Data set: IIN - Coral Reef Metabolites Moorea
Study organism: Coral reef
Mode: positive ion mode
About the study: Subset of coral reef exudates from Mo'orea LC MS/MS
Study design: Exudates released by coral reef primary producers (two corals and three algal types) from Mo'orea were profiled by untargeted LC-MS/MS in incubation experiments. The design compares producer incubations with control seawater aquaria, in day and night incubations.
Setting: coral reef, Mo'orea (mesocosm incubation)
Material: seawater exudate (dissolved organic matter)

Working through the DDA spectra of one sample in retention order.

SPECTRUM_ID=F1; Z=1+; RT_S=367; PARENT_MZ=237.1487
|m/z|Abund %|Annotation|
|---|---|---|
|93.070|4|C7H9+ (loss of C7H12O3)|
|99.044|3|C5H7O2+ (loss of C9H14O)|
|107.086|3|C8H11+ (loss of C6H10O3)|
|109.065|5|C7H9O+ (loss of C7H12O2)|
|119.086|3|C9H11+ (loss of C5H10O3)|
|121.065|5|C8H9O+ (loss of C6H12O2)|
|131.086|4|C10H11+ (loss of C4H10O3)|
|133.101|4|C10H13+ (loss of C4H8O3)|
|135.081|5|C9H11O+ (loss of C5H10O2)|
|137.060|6|C8H9O2+ (loss of C6H12O)|
|139.075|4|C8H11O2+ (loss of C6H10O)|
|159.117|27|C12H15+ (loss of C2H6O3)|
|163.076|9|C10H11O2+ (loss of C4H10O)|
|173.133|4|C13H17+ (loss of CH2O2 + H2O)|
|177.128|10|C12H17O+ (loss of C2H4O2)|
|181.086|15|C10H13O3+ (loss of C4H8)|
|219.138|10|C14H19O2+ (loss of H2O)|
|237.149|100|C14H21O3+ precursor|
Assignment: Likely formula C14H20O3 ([M+H]+, ion C14H21O3+). Confidence 0.90.

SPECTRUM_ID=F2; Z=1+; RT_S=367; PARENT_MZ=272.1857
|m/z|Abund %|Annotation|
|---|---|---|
|79.054|8|C6H7+ (loss of C8H19NO4)|
|81.070|100|C6H9+ (loss of C8H17NO4)|
|83.049|5|C5H7O+ (loss of C9H19NO3)|
|91.054|10|C7H7+ (loss of C7H19NO4)|
|93.070|7|C7H9+ (loss of C7H17NO4)|
|95.086|66|C7H11+ (loss of C7H15NO4)|
|105.070|15|C8H9+ (loss of C6H17NO4)|
|107.086|7|C8H11+ (loss of C6H15NO4)|
|109.101|5|C8H13+ (loss of C6H13NO4)|
|111.117|5|C8H15+ (loss of C6H11NO4)|
|113.060|4|C6H9O2+ (loss of C8H17NO2)|
|119.086|13|C9H11+ (loss of C5H15NO4)|
|121.101|18|C9H13+ (loss of C5H13NO4)|
|123.117|12|C9H15+ (loss of C5H11NO4)|
|137.133|21|C10H17+ (loss of C4H9NO4)|
|147.117|29|C11H15+ (loss of C3H11NO4)|
|165.128|12|C11H17O+ (loss of C3H9NO3)|
|254.175|57|C14H24NO3+ (loss of H2O)|
Assignment: The ion is C14H26NO4+. Confidence 0.99.

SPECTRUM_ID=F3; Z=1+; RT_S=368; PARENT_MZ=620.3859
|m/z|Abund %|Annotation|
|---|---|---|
|81.070|8|C6H9+|
|87.044|14|C4H7O2+|
|89.060|73|C4H9O2+|
|99.081|24|C6H11O+|
|103.075|2||
|113.096|2||
|117.055|100|C5H9O3+|
|131.071|4||
|133.086|61|C6H13O3+|
|143.107|7|C8H15O2+|
|161.081|9|C7H13O4+|
|175.097|2||
|177.112|12|C8H17O4+|
|179.092|3||
|187.133|5|C10H19O3+|
|283.175|3||
|447.347|3||
|603.357|9||
Assignment: Likely formula C27H54O14 ([M+NH4]+, ion C27H58NO14+). Confidence 0.99.

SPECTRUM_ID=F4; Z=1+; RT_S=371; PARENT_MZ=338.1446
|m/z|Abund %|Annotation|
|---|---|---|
|91.039|2||
|111.008|6|C5H3O3+|
|129.018|100|C5H5O4+|
|139.003|1||
|147.029|2||
|157.013|2||
|185.081|75|C9H13O4+ (loss of C4H11NO5)|
|201.040|3||
|203.092|12|C9H15O5+ (loss of C4H9NO4)|
|257.154|1||
|275.111|2||
|303.158|2||
|306.243|1||
|321.132|1||
|321.170|2||
Assignment: Likely formula C13H20O9 ([M+NH4]+, ion C13H24NO9+). Confidence 0.99.
Possible structures for C13H20O9 [M+NH4]+ (probability): CCCCOC(=O)CC(O)(CC(=O)OC(C)C(=O)O)C(=O)O (in silico) (10%) | CCOC(=O)CC(O)(CC(=O)OCC(=O)OC)C(=O)OCC (4%) | something else (86%)

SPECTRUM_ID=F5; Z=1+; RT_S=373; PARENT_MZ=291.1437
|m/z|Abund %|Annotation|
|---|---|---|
|87.044|80|C4H7O2+|
|101.060|100|C5H9O2+ (loss of C8H14O5)|
|105.055|4|C4H9O3+ (loss of C9H14O4)|
|119.070|68|C5H11O3+ (loss of C8H12O4)|
|145.101|2||
|155.070|20|C8H11O3+ (loss of C5H12O4)|
|157.101|2||
|171.117|2||
|173.081|9|C8H13O4+ (loss of C5H10O3)|
|185.133|2||
|187.097|3||
|199.112|2||
|205.110|4||
|227.144|2||
|231.137|2||
|245.154|3||
|255.139|2||
|273.149|3||
Assignment: Likely formula C13H22O7 ([M+H]+, ion C13H23O7+). Confidence 0.98.

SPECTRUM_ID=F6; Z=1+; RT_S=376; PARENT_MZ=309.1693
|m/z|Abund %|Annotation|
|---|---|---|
|105.070|73|C8H9+|
|119.086|49|C9H11+ (loss of C8H14O5)|
|121.101|40|C9H13+ (loss of C8H12O5)|
|131.086|60|C10H11+ (loss of C7H14O5)|
|133.101|40|C10H13+ (loss of C7H12O5)|
|143.086|43|C11H11+ (loss of C6H14O5)|
|145.101|100|C11H13+ (loss of C6H12O5)|
|157.101|54|C12H13+ (loss of C5H12O5)|
|163.112|61|C11H15O+ (loss of C6H10O4)|
|169.101|44|C13H13+ (loss of C4H12O5)|
|185.133|60|C14H17+ (loss of C3H8O5)|
|199.149|40|C15H19+ (loss of C2H6O5)|
|227.143|85|C16H19O+ (loss of CH6O4)|
|245.154|69|C16H21O2+ (loss of CH2O2 + H2O)|
|255.138|67|C17H19O2+ (loss of 3 H2O)|
|273.149|82|C17H21O3+ (loss of 2 H2O)|
|291.159|49|C17H23O4+ (loss of H2O)|
|309.169|45|C17H25O5+ precursor|
Assignment: The ion is C17H25O5+. Confidence 1.00.

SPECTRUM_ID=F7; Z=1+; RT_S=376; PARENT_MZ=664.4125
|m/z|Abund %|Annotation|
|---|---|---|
|81.070|14|C6H9+|
|87.044|18|C4H7O2+|
|89.060|81|C4H9O2+|
|99.044|2||
|99.081|24|C6H11O+|
|103.075|2||
|113.096|4|C7H13O+|
|117.055|100|C5H9O3+|
|131.070|5|C6H11O3+|
|133.086|73|C6H13O3+|
|143.107|15|C8H15O2+|
|161.081|11|C7H13O4+|
|177.112|14|C8H17O4+|
|187.133|10|C10H19O3+|
|231.159|5|C12H23O4+|
|267.145|4||
|447.345|4||
|647.383|2||
Assignment: Likely formula C29H58O15 ([M+NH4]+, ion C29H62NO15+). Confidence 0.91.

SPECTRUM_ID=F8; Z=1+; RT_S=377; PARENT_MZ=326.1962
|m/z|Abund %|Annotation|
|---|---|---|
|99.044|18|C5H7O2+|
|105.070|30|C8H9+|
|121.101|18|C9H13+|
|131.086|25|C10H11+ (loss of C7H17NO5)|
|145.101|38|C11H13+ (loss of C6H15NO5)|
|163.112|36|C11H15O+ (loss of C6H13NO4)|
|169.101|22|C13H13+ (loss of C4H15NO5)|
|173.096|18|C12H13O+ (loss of C5H15NO4)|
|185.133|27|C14H17+ (loss of C3H11NO5)|
|191.107|17|C12H15O2+ (loss of C5H13NO3)|
|199.148|19|C15H19+ (loss of C2H9NO5)|
|209.133|25|C16H17+ (loss of CH11NO5)|
|227.143|54|C16H19O+ (loss of CH9NO4)|
|245.154|64|C16H21O2+ (loss of CH7NO3)|
|255.138|74|C17H19O2+ (loss of H9NO3)|
|273.149|100|C17H21O3+ (loss of 2 H2O + NH3)|
|291.159|55|C17H23O4+ (loss of H2O + NH3)|
|309.169|75|C17H25O5+ (loss of NH3)|
Assignment: Likely formula C17H24O5 ([M+NH4]+, ion C17H28NO5+). Confidence 0.97.

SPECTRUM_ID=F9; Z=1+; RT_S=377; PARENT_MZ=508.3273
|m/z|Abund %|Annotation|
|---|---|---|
|81.070|4|C6H9+|
|89.060|8||
|93.070|4|C7H9+|
|95.049|5|C6H7O+|
|105.070|4|C8H9+|
|109.065|5|C7H9O+|
|110.097|51|C7H12N+|
|123.081|3|C8H11O+|
|133.086|5||
|151.076|4|C9H11O2+|
|287.011|4||
|416.316|6|C26H42NO3+ (loss of C2H4O4)|
|434.328|11|C26H44NO4+ (loss of C2H2O3)|
|472.306|15|C28H42NO5+ (loss of 2 H2O)|
|473.182|5||
|490.212|3||
|490.316|54|C28H44NO6+ (loss of H2O)|
|508.330|100|C28H46NO7+ precursor|
Assignment: The ion is C28H46NO7+. Confidence 1.00.

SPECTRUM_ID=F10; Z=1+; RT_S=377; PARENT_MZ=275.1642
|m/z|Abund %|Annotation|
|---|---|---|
|105.070|29|C8H9+ (loss of C9H14O3)|
|119.086|33|C9H11+ (loss of C8H12O3)|
|129.018|28||
|131.086|24|C10H11+ (loss of C7H12O3)|
|133.102|26|C10H13+ (loss of C7H10O3)|
|145.101|30|C11H13+ (loss of C6H10O3)|
|147.117|23|C11H15+ (loss of C6H8O3)|
|157.101|38|C12H13+ (loss of C5H10O3)|
|159.117|26|C12H15+ (loss of C5H8O3)|
|169.101|42|C13H13+ (loss of C4H10O3)|
|187.113|28|C13H15O+ (loss of C4H8O2)|
|197.133|24|C15H17+ (loss of C2H6O3)|
|211.148|64|C16H19+ (loss of CH2O2 + H2O)|
|213.128|26|C15H17O+ (loss of C2H6O2)|
|229.159|100|C16H21O+ (loss of CH2O2)|
|247.170|24||
|257.154|57|C17H21O2+ (loss of H2O)|
|275.165|68|C17H23O3+ precursor|
Assignment: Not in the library, but it fragments like Damsin (C=C1C(=O)OC2C1CCC(C)C1CCC(=O)C12C) offset by +26.0157 = +C2H2. So [M+H]+ of C17H22O3. Likely change: C2H2 more (two carbons and a double bond). The link is tentative.

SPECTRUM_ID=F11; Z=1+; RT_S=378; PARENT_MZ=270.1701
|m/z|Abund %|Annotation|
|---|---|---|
|79.054|12|C6H7+ (loss of C8H17NO4)|
|91.054|7|C7H7+ (loss of C7H17NO4)|
|93.070|19|C7H9+ (loss of C7H15NO4)|
|95.086|9|C7H11+ (loss of C7H13NO4)|
|97.065|14|C6H9O+ (loss of C8H15NO3)|
|105.070|25|C8H9+ (loss of C6H15NO4)|
|107.086|7|C8H11+ (loss of C6H13NO4)|
|119.086|55|C9H11+ (loss of C5H13NO4)|
|121.101|100|C9H13+ (loss of C5H11NO4)|
|123.081|19|C8H11O+ (loss of C6H13NO3)|
|135.117|18|C10H15+ (loss of C4H9NO4)|
|145.101|35|C11H13+ (loss of C3H11NO4)|
|163.112|21|C11H15O+ (loss of C3H9NO3)|
|181.123|6|C11H17O2+ (loss of C3H7NO2)|
|199.133|25|C11H19O3+ (loss of C3H5NO)|
|210.149|5|C12H20NO2+ (loss of C2H4O2)|
|238.144|9|C13H20NO3+ (loss of CH4O)|
|270.168|12|C14H24NO4+ precursor|
Assignment: The ion is C14H24NO4+. Confidence 1.00.

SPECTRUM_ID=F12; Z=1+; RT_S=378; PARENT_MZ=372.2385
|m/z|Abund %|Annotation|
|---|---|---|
|95.086|35|C7H11+|
|123.081|24|C8H11O+|
|147.080|9|C10H11O+|
|151.076|10|C9H11O2+|
|163.076|38|C10H11O2+|
|177.091|9|C11H13O2+ (loss of C8H21NO4)|
|195.066|10|C10H11O4+ (loss of C9H23NO2)|
|213.128|10||
|217.159|12||
|227.143|23|C16H19O+ (loss of C3H15NO5)|
|245.154|100|C16H21O2+ (loss of C3H13NO4)|
|255.139|35|C17H19O2+ (loss of C2H15NO4)|
|273.149|32|C17H21O3+ (loss of C2H13NO3)|
|277.180|70|C17H25O3+ (loss of C2H9NO3)|
|287.163|25||
|305.174|56|C18H25O4+ (loss of CH9NO2)|
|319.154|10||
|337.165|14||
Assignment: Likely formula C19H30O6 ([M+NH4]+, ion C19H34NO6+). Confidence 0.98.

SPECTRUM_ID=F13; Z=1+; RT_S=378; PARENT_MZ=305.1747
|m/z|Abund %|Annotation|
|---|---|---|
|81.070|22|C6H9+|
|93.070|22|C7H9+|
|95.086|52|C7H11+|
|123.081|30|C8H11O+ (loss of C10H14O3)|
|135.081|19|C9H11O+ (loss of C9H14O3)|
|151.076|20|C9H11O2+ (loss of C9H14O2)|
|157.101|27|C12H13+ (loss of C6H12O4)|
|163.076|73|C10H11O2+ (loss of C8H14O2)|
|185.133|22|C14H17+ (loss of C4H8O4)|
|195.065|28|C10H11O4+ (loss of C8H14)|
|213.127|22|C15H17O+ (loss of C3H8O3)|
|227.089|20||
|227.143|42|C16H19O+ (loss of C2H6O3)|
|245.154|83|C16H21O2+ (loss of C2H4O2)|
|255.138|39|C17H19O2+ (loss of CH6O2)|
|273.149|35|C17H21O3+ (loss of CH4O)|
|287.164|57|C18H23O3+ (loss of H2O)|
|305.175|100|C18H25O4+ precursor|
Assignment: The ion is C18H25O4+. Confidence 0.99. May be an in-source fragment of F12.

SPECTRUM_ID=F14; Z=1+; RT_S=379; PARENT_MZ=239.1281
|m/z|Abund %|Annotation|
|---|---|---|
|85.029|68|C4H5O2+ (loss of C9H14O2)|
|95.086|55|C7H11+ (loss of C6H8O4)|
|97.065|42|C6H9O+ (loss of C7H10O3)|
|107.086|52|C8H11+ (loss of C5H8O4)|
|119.086|42|C9H11+ (loss of C4H8O4)|
|121.101|38|C9H13+ (loss of C4H6O4)|
|125.096|84|C8H13O+ (loss of C5H6O3)|
|133.101|48|C10H13+ (loss of C3H6O4)|
|137.096|89|C9H13O+ (loss of C4H6O3)|
|139.075|35|C8H11O2+ (loss of C5H8O2)|
|161.096|65|C11H13O+ (loss of C2H6O3)|
|163.075|38|C10H11O2+ (loss of C3H8O2)|
|175.112|39|C12H15O+ (loss of CH2O2 + H2O)|
|179.107|91|C11H15O2+ (loss of C2H4O2)|
|193.123|55|C12H17O2+ (loss of CH2O2)|
|203.107|41|C13H15O2+ (loss of 2 H2O)|
|221.118|100|C13H17O3+ (loss of H2O)|
|239.128|94|C13H19O4+ precursor|
Assignment: Likely formula C13H18O4 ([M+H]+, ion C13H19O4+). Confidence 0.96.

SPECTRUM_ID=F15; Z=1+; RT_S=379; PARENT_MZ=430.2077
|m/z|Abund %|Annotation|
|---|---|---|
|257.117|22||
|271.133|22|C17H19O3+ (loss of C3H13NO6)|
|275.129|20||
|289.144|28|C17H21O4+ (loss of C3H11NO5)|
|299.128|21|C18H19O4+ (loss of C2H13NO5)|
|303.122|30|C17H19O5+ (loss of C3H13NO4)|
|317.138|32|C18H21O5+ (loss of C2H11NO4)|
|331.154|30|C19H23O5+ (loss of CH9NO4)|
|335.149|100|C18H23O6+ (loss of C2H9NO3)|
|345.133|29|C19H21O6+ (loss of CH11NO3)|
|349.165|43|C19H25O6+ (loss of CH7NO3)|
|353.162|21||
|363.144|42|C19H23O7+ (loss of CH9NO2)|
|367.176|30|C19H27O7+ (loss of CH5NO2)|
|377.159|49|C20H25O7+ (loss of 2 H2O + NH3)|
|381.154|36|C19H25O8+ (loss of CH7NO)|
|395.170|61|C20H27O8+ (loss of H2O + NH3)|
|413.184|34||
Assignment: Likely formula C20H28O9 ([M+NH4]+, ion C20H32NO9+). Confidence 0.96.

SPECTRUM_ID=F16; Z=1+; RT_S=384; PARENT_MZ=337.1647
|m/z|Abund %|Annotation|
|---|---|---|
|119.086|23|C9H11+|
|145.101|23|C11H13+ (loss of C7H12O6)|
|157.101|28|C12H13+ (loss of C6H12O6)|
|159.117|20|C12H15+ (loss of C6H10O6)|
|171.117|26|C13H15+ (loss of C5H10O6)|
|173.096|23|C12H13O+ (loss of C6H12O5)|
|213.128|25|C15H17O+ (loss of C3H8O5)|
|217.123|28|C14H17O2+ (loss of C4H8O4)|
|231.138|22|C15H19O2+ (loss of C3H6O4)|
|241.123|25|C16H17O2+ (loss of C2H8O4)|
|245.154|26|C16H21O2+ (loss of C2H4O4)|
|259.133|28|C16H19O3+ (loss of C2H6O3)|
|273.149|48|C17H21O3+ (loss of CH2O2 + H2O)|
|291.159|28|C17H23O4+ (loss of CH2O2)|
|301.143|35|C18H21O4+ (loss of 2 H2O)|
|301.180|25||
|319.154|50|C18H23O5+ (loss of H2O)|
|337.164|100|C18H25O6+ precursor|
Assignment: The ion is C18H25O6+. Confidence 1.00.

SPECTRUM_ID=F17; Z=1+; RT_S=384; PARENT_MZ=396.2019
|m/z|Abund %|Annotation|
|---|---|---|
|199.113|12|C14H15O+ (loss of C6H15NO6)|
|255.138|14|C17H19O2+ (loss of C3H11NO5)|
|269.154|26|C18H21O2+ (loss of C2H9NO5)|
|283.133|13|C18H19O3+ (loss of C2H11NO4)|
|287.128|12|C17H19O4+ (loss of C3H11NO3)|
|287.164|16|C18H23O3+ (loss of C2H7NO4)|
|297.148|25|C19H21O3+ (loss of CH9NO4)|
|301.144|20|C18H21O4+ (loss of C2H9NO3)|
|315.159|39|C19H23O4+ (loss of CH7NO3)|
|319.154|16|C18H23O5+ (loss of C2H7NO2)|
|329.138|12|C19H21O5+ (loss of CH9NO2)|
|333.170|35|C19H25O5+ (loss of CH5NO2)|
|343.155|41|C20H23O5+ (loss of 2 H2O + NH3)|
|347.150|12|C19H23O6+ (loss of CH7NO)|
|361.128|11||
|361.165|100|C20H25O6+ (loss of H2O + NH3)|
|379.176|52|C20H27O7+ (loss of NH3)|
|396.207|17||
Assignment: Likely formula C20H26O7 ([M+NH4]+, ion C20H30NO7+). Confidence 0.97.

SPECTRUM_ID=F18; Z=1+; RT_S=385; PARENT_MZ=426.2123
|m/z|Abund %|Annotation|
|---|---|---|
|99.044|33|C5H7O2+|
|243.138|24|C16H19O2+ (loss of C5H13NO6)|
|285.149|34|C18H21O3+ (loss of C3H11NO5)|
|299.164|26|C19H23O3+ (loss of C2H9NO5)|
|303.159|26|C18H23O4+ (loss of C3H9NO4)|
|313.144|35|C19H21O4+ (loss of C2H11NO4)|
|317.176|24|C19H25O4+ (loss of C2H7NO4)|
|327.159|38|C20H23O4+ (loss of CH9NO4)|
|331.154|48|C19H23O5+ (loss of C2H9NO3)|
|345.170|58|C20H25O5+ (loss of CH7NO3)|
|359.149|35|C20H23O6+ (loss of CH9NO2)|
|363.181|44|C20H27O6+ (loss of CH5NO2)|
|373.165|68|C21H25O6+ (loss of 2 H2O + NH3)|
|377.160|28|C20H25O7+ (loss of CH7NO)|
|391.136|24||
|391.177|100|C21H27O7+ (loss of H2O + NH3)|
|409.146|26||
|409.192|63||
Assignment: Likely formula C21H28O8 ([M+NH4]+, ion C21H32NO8+). Confidence 0.94.

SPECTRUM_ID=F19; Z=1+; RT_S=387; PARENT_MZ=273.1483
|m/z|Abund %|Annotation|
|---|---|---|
|105.070|18|C8H9+ (loss of C9H12O3)|
|119.086|14|C9H11+ (loss of C8H10O3)|
|121.065|11|C8H9O+ (loss of C9H12O2)|
|131.086|13|C10H11+ (loss of C7H10O3)|
|143.086|15|C11H11+ (loss of C6H10O3)|
|145.101|24|C11H13+ (loss of C6H8O3)|
|157.102|17|C12H13+ (loss of C5H8O3)|
|169.101|17|C13H13+ (loss of C4H8O3)|
|173.096|14|C12H13O+ (loss of C5H8O2)|
|183.117|13|C14H15+ (loss of C3H6O3)|
|185.133|12|C14H17+ (loss of C3H4O3)|
|199.148|13|C15H19+ (loss of C2H2O3)|
|209.097|23|C15H13O+ (loss of C2H8O2)|
|209.133|17|C16H17+ (loss of CH2O2 + H2O)|
|227.143|24|C16H19O+ (loss of CH2O2)|
|245.154|14|C16H21O2+ (loss of CO)|
|255.138|38|C17H19O2+ (loss of H2O)|
|273.148|100|C17H21O3+ precursor|
Assignment: The ion is C17H21O3+. Confidence 1.00. May be an in-source fragment of F16.

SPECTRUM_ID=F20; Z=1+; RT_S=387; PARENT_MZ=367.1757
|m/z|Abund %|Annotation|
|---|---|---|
|107.086|52|C8H11+|
|133.101|52|C10H13+|
|145.101|56|C11H13+|
|159.117|50|C12H15+|
|171.117|51|C13H15+ (loss of C6H12O7)|
|215.107|58|C14H15O2+ (loss of C5H12O5)|
|229.123|65|C15H17O2+ (loss of C4H10O5)|
|243.138|65|C16H19O2+ (loss of C3H8O5)|
|257.154|56|C17H21O2+ (loss of C2H6O5)|
|271.133|71|C17H19O3+ (loss of C2H8O4)|
|271.166|58||
|285.149|60|C18H21O3+ (loss of CH6O4)|
|289.144|63|C17H21O4+ (loss of C2H6O3)|
|303.159|79|C18H23O4+ (loss of CH2O2 + H2O)|
|317.139|50|C18H21O5+ (loss of CH6O2)|
|331.154|68|C19H23O5+ (loss of 2 H2O)|
|349.165|100|C19H25O6+ (loss of H2O)|
|367.175|96|C19H27O7+ precursor|
Assignment: The ion is C19H27O7+. Confidence 1.00.

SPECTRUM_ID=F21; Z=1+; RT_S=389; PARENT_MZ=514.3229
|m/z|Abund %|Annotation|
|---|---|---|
|81.070|8|C6H9+|
|87.044|9|C4H7O2+|
|89.060|56|C4H9O2+|
|99.044|100|C5H7O2+|
|99.081|22|C6H11O+|
|114.091|8||
|117.055|7|C5H9O3+|
|133.086|40|C6H13O3+|
|143.107|7|C8H15O2+|
|177.112|13|C8H17O4+|
|195.123|6|C8H19O5+|
|215.128|5|C11H19O4+|
|242.176|4||
|303.180|9||
|347.208|5||
|355.260|5||
|461.179|4||
|497.298|10|C23H45O11+ (loss of NH3)|
Assignment: Likely formula C23H44O11 ([M+NH4]+, ion C23H48NO11+). Confidence 0.94.

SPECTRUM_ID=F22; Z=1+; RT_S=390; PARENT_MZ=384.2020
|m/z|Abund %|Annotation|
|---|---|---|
|229.122|24||
|243.138|28|C16H19O2+ (loss of C3H11NO5)|
|257.154|20|C17H21O2+ (loss of C2H9NO5)|
|271.133|27|C17H19O3+ (loss of C2H11NO4)|
|275.130|19||
|285.149|31|C18H21O3+ (loss of CH9NO4)|
|289.144|40|C17H21O4+ (loss of C2H9NO3)|
|303.159|47|C18H23O4+ (loss of CH7NO3)|
|307.154|28|C17H23O5+ (loss of C2H7NO2)|
|317.139|22|C18H21O5+ (loss of CH9NO2)|
|321.170|41|C18H25O5+ (loss of CH5NO2)|
|331.154|52|C19H23O5+ (loss of 2 H2O + NH3)|
|331.190|22||
|335.149|32|C18H23O6+ (loss of CH7NO)|
|349.128|22||
|349.165|100|C19H25O6+ (loss of H2O + NH3)|
|349.202|21||
|367.176|54|C19H27O7+ (loss of NH3)|
Assignment: Likely formula C19H26O7 ([M+NH4]+, ion C19H30NO7+). Confidence 0.97.

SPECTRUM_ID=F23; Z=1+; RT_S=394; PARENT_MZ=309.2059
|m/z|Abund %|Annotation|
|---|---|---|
|81.070|71|C6H9+|
|93.070|42|C7H9+|
|95.086|53|C7H11+|
|97.065|44|C6H9O+|
|105.070|44|C8H9+|
|109.065|51|C7H9O+|
|111.081|100|C7H11O+ (loss of C11H18O3)|
|119.086|44|C9H11+ (loss of C9H18O4)|
|133.101|44|C10H13+ (loss of C8H16O4)|
|137.096|44|C9H13O+ (loss of C9H16O3)|
|141.091|73|C8H13O2+ (loss of C10H16O2)|
|145.101|61|C11H13+ (loss of C7H16O4)|
|155.107|89|C9H15O2+ (loss of C9H14O2)|
|157.101|52|C12H13+ (loss of C6H16O4)|
|159.117|47|C12H15+ (loss of C6H14O4)|
|273.149|46||
|291.196|61|C18H27O3+ (loss of H2O)|
|309.206|49|C18H29O4+ precursor|
Assignment: The ion is C18H29O4+. Confidence 0.98.

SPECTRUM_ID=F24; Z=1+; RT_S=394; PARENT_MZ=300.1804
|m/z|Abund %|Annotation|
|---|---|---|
|85.029|26|C4H5O2+|
|107.086|8|C8H11+ (loss of C7H15NO5)|
|111.081|4|C7H11O+ (loss of C8H15NO4)|
|113.060|9|C6H9O2+ (loss of C9H17NO3)|
|123.080|5|C8H11O+ (loss of C7H15NO4)|
|125.096|6|C8H13O+ (loss of C7H13NO4)|
|139.112|6|C9H15O+ (loss of C6H11NO4)|
|153.091|4|C9H13O2+ (loss of C6H13NO3)|
|181.086|20|C10H13O3+ (loss of C5H13NO2)|
|181.122|9|C11H17O2+ (loss of C4H9NO3)|
|205.123|8|C13H17O2+ (loss of C2H9NO3)|
|207.102|9|C12H15O3+ (loss of C3H11NO2)|
|223.133|35|C13H19O3+ (loss of C2H7NO2)|
|225.112|23|C12H17O4+ (loss of C3H9NO)|
|241.144|10|C13H21O4+ (loss of C2H5NO)|
|247.133|7|C15H19O3+ (loss of 2 H2O + NH3)|
|265.144|37|C15H21O4+ (loss of H2O + NH3)|
|283.154|100|C15H23O5+ (loss of NH3)|
Assignment: Likely formula C15H22O5 ([M+NH4]+, ion C15H26NO5+). Confidence 0.97.

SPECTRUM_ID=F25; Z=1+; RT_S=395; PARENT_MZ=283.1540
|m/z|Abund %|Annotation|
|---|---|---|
|93.070|6|C7H9+ (loss of C8H14O5)|
|107.086|10|C8H11+ (loss of C7H12O5)|
|111.081|7|C7H11O+ (loss of C8H12O4)|
|123.080|6|C8H11O+ (loss of C7H12O4)|
|125.096|100|C8H13O+ (loss of C7H10O4)|
|139.075|13|C8H11O2+ (loss of C7H12O3)|
|145.101|6|C11H13+ (loss of C4H10O5)|
|149.097|7|C10H13O+ (loss of C5H10O4)|
|159.117|6|C12H15+ (loss of C3H8O5)|
|163.112|6|C11H15O+ (loss of C4H8O4)|
|181.086|8|C10H13O3+ (loss of C5H10O2)|
|191.107|6|C12H15O2+ (loss of C3H8O3)|
|205.123|11|C13H17O2+ (loss of C2H6O3)|
|219.138|8|C14H19O2+ (loss of CH2O2 + H2O)|
|223.132|11|C13H19O3+ (loss of C2H4O2)|
|247.133|7|C15H19O3+ (loss of 2 H2O)|
|265.143|9|C15H21O4+ (loss of H2O)|
|283.151|6|C15H23O5+ precursor|
Assignment: The ion is C15H23O5+. Confidence 1.00. Possibly an in-source product of F24.

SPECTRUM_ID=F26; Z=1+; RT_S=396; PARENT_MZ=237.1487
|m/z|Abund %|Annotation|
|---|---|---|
|93.070|3|C7H9+ (loss of C7H12O3)|
|99.044|3|C5H7O2+ (loss of C9H14O)|
|109.065|4|C7H9O+ (loss of C7H12O2)|
|121.065|4|C8H9O+ (loss of C6H12O2)|
|131.086|3|C10H11+ (loss of C4H10O3)|
|133.101|3|C10H13+ (loss of C4H8O3)|
|135.081|4|C9H11O+ (loss of C5H10O2)|
|137.060|5|C8H9O2+ (loss of C6H12O)|
|139.076|3|C8H11O2+ (loss of C6H10O)|
|159.117|24|C12H15+ (loss of C2H6O3)|
|161.096|2|C11H13O+ (loss of C3H8O2)|
|163.076|8|C10H11O2+ (loss of C4H10O)|
|173.133|3|C13H17+ (loss of CH2O2 + H2O)|
|177.127|8|C12H17O+ (loss of C2H4O2)|
|181.086|14|C10H13O3+ (loss of C4H8)|
|201.127|2|C14H17O+ (loss of 2 H2O)|
|219.138|10|C14H19O2+ (loss of H2O)|
|237.149|100|C14H21O3+ precursor|
Assignment: Likely formula C14H20O3 ([M+H]+, ion C14H21O3+). Confidence 0.90.

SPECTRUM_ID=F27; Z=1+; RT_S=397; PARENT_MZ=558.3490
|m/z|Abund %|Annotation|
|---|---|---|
|81.070|7|C6H9+|
|87.044|9|C4H7O2+|
|89.060|51|C4H9O2+|
|99.044|100|C5H7O2+|
|99.080|22|C6H11O+|
|109.065|3||
|117.055|6|C5H9O3+|
|131.071|3||
|133.086|48|C6H13O3+|
|143.071|3||
|143.107|6|C8H15O2+|
|177.112|9|C8H17O4+|
|187.133|5|C10H19O3+|
|239.148|6||
|303.181|5|C15H27O6+|
|447.346|3||
|523.217|4||
|541.323|9|C25H49O12+ (loss of NH3)|
Assignment: Likely formula C25H48O12 ([M+NH4]+, ion C25H52NO12+). Confidence 0.98.

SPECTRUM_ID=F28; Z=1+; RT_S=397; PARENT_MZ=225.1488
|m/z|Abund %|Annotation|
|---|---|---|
|93.070|6|C7H9+ (loss of C6H12O3)|
|95.086|7|C7H11+ (loss of C6H10O3)|
|105.070|7|C8H9+ (loss of C5H12O3)|
|107.086|8|C8H11+ (loss of C5H10O3)|
|109.101|7|C8H13+ (loss of C5H8O3)|
|119.086|8|C9H11+ (loss of C4H10O3)|
|121.101|100|C9H13+ (loss of C4H8O3)|
|123.081|6|C8H11O+ (loss of C5H10O2)|
|123.117|7|C9H15+ (loss of C4H6O3)|
|133.101|5|C10H13+ (loss of C3H8O3)|
|147.117|5|C11H15+ (loss of C2H6O3)|
|149.096|10|C10H13O+ (loss of C3H8O2)|
|161.133|16|C12H17+ (loss of CH2O2 + H2O)|
|165.091|7|C10H13O2+ (loss of C3H8O)|
|165.128|6|C11H17O+ (loss of C2H4O2)|
|179.143|10|C12H19O+ (loss of CH2O2)|
|207.138|44|C13H19O2+ (loss of H2O)|
|225.148|24|C13H21O3+ precursor|
Assignment: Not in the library, but it fragments like 2-Methyl-3-methoxy-4-phenylbutyric acid (COC(Cc1ccccc1)C(C)C(=O)O) offset by +16.0313 = +CH4. Ion C13H21O3+, neutral C13H20O3. Treat the relationship as a lead only.

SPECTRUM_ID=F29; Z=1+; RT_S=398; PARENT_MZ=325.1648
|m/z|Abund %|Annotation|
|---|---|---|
|81.070|30|C6H9+|
|109.065|35|C7H9O+|
|127.075|100|C7H11O2+ (loss of C10H14O4)|
|139.075|26|C8H11O2+ (loss of C9H14O4)|
|141.091|25|C8H13O2+ (loss of C9H12O4)|
|149.060|24|C9H9O2+ (loss of C8H16O4)|
|177.091|27|C11H13O2+ (loss of C6H12O4)|
|187.112|29|C13H15O+ (loss of C4H10O5)|
|201.127|25|C14H17O+ (loss of C3H8O5)|
|205.123|23|C13H17O2+ (loss of C4H8O4)|
|215.107|26|C14H15O2+ (loss of C3H10O4)|
|229.123|35|C15H17O2+ (loss of C2H8O4)|
|233.117|69|C14H17O3+ (loss of C3H8O3)|
|247.133|47|C15H19O3+ (loss of C2H6O3)|
|261.149|24|C16H21O3+ (loss of CH2O2 + H2O)|
|275.127|42|C16H19O4+ (loss of CH6O2)|
|289.144|26|C17H21O4+ (loss of 2 H2O)|
|307.154|49|C17H23O5+ (loss of H2O)|
Assignment: Likely formula C17H24O6 ([M+H]+, ion C17H25O6+). Confidence 0.85.
